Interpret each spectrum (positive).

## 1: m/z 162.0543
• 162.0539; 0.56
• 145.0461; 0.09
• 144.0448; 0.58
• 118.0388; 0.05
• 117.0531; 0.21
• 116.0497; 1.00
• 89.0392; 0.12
C9H8NO2+; most likely C9H7NO2 as [M+H]+. No structure assigned. Eluted at 149 s.
Candidates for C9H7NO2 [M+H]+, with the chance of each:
2,4-Quinolinediol, Oc1cc(O)c2ccccc2n1, p=21%
2,8-Quinolinediol, O=c1ccc2cccc(O)c2[nH]1, p=6%
quinoline-2,6-diol, Oc1ccc2nc(O)ccc2c1, p=4%
7-hydroxy-1H-quinolin-2-one, O=c1ccc2ccc(O)cc2[nH]1, p=4%
something else, p=65%
Assigned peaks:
162.0539 precursor
144.0448 C9H6NO+ (loss of H2O)
116.0497 C8H6N+ (loss of CH2O2)
89.0392 C7H5+ (loss of C2H3NO2)

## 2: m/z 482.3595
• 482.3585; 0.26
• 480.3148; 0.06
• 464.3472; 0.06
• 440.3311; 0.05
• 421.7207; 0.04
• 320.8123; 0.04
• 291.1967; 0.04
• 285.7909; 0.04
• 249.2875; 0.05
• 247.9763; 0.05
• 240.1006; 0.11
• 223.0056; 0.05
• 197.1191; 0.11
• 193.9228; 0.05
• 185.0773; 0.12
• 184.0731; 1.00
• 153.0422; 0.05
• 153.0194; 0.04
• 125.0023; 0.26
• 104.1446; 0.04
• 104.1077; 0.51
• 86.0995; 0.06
C24H53NO6P+; most likely C24H52NO6P as [M+H]+. No structure assigned. Eluted at 404 s.
Assigned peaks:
482.3585 precursor
240.1006 C8H19NO5P+
184.0731 C5H15NO4P+
104.1077 C5H14NO+

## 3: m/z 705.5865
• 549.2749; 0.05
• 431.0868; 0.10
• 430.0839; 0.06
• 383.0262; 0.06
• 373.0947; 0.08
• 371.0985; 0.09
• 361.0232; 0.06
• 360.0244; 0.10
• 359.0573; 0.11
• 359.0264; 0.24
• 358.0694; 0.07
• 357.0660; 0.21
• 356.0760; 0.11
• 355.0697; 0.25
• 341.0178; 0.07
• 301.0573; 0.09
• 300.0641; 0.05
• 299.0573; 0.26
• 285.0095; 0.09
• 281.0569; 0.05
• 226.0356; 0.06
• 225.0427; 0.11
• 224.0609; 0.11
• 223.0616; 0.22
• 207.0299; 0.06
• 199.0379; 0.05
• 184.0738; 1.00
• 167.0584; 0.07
Lipid: SM 34:0;O2 (C39H81N2O6P, [M+H]+). Eluted at 557 s.
Assigned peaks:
184.0738 C5H15NO4P+
167.0584 C4H12N2O3P+

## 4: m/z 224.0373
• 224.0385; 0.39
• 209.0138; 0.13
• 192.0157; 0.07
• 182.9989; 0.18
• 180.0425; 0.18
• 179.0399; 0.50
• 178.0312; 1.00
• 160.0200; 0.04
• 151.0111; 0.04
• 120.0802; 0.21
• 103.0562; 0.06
C10H10NO3S+; most likely C10H9NO3S as [M+H]+. No structure assigned. Eluted at 200 s.
Assigned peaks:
224.0385 precursor
209.0138 C9H7NO3S+•
182.9989 C7H5NO3S+•
179.0399 C9H9NOS+•
178.0312 C9H8NOS+ (loss of CH2O2)
120.0802 C8H10N+ (loss of C2O3S)

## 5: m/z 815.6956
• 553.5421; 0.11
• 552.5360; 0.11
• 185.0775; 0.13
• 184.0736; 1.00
[M+H]+ of SM 42:1;O2, C47H95N2O6P (rule-based lipid annotation). Only the total of carbons and double bonds is known. Eluted at 554 s.
Assigned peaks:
552.5360 C35H70NO3+
184.0736 C5H15NO4P+

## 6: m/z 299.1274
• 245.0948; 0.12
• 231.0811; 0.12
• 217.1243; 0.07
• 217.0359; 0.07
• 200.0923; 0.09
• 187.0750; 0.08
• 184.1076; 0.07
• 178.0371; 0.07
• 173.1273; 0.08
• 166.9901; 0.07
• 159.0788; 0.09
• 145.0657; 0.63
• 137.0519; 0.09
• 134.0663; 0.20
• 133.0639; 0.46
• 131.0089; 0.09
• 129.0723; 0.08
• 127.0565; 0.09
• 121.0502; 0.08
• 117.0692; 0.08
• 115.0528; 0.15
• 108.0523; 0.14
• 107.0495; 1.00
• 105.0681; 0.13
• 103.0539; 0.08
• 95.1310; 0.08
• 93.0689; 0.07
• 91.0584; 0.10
Composition C18H19O4+; not identified further. Eluted at 267 s.
Candidates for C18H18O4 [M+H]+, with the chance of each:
Enterolactone, O=C1OCC(Cc2cccc(O)c2)C1Cc1cccc(O)c1, p=28%
3,4-bis[(4-hydroxyphenyl)methyl]oxolan-2-one, O=C1OCC(Cc2ccc(O)cc2)C1Cc1ccc(O)cc1, p=11%
something else, p=61%
Assigned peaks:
245.0948 C18H13O+ (loss of 3 H2O)
231.0811 C17H11O+ (loss of CH8O3)
187.0750 C12H11O2+ (loss of C6H8O2)
145.0657 C10H9O+ (loss of C8H10O3)
133.0639 C9H9O+ (loss of C9H10O3)
121.0502 C4H9O4+ (loss of C14H10)
117.0692 C9H9+ (loss of C9H10O4)
107.0495 C7H7O+ (loss of C11H12O3)
103.0539 C8H7+ (loss of C10H12O4)
93.0689 C7H9+

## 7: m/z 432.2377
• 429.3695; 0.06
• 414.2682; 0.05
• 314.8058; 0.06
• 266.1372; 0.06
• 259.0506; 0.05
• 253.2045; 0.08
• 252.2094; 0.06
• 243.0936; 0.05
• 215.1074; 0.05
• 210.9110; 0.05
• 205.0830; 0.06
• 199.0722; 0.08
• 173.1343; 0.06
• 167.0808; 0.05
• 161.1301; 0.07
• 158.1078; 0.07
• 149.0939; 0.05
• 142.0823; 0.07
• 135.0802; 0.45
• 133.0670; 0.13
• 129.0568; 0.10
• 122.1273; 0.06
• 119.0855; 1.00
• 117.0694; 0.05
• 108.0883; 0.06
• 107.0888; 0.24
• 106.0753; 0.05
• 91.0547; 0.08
Composition C24H34NO6+; not identified further. Eluted at 345 s.
Assigned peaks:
215.1074 C14H15O2+
135.0802 C9H11O+
119.0855 C9H11+
117.0694 C9H9+
91.0547 C7H7+

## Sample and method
Species: Mus musculus
Mass spectrometer: impact
Extract: methanol-water (1:1)
Material: caecum tissue
Method: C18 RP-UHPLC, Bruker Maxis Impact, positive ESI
Health: healthy
Project: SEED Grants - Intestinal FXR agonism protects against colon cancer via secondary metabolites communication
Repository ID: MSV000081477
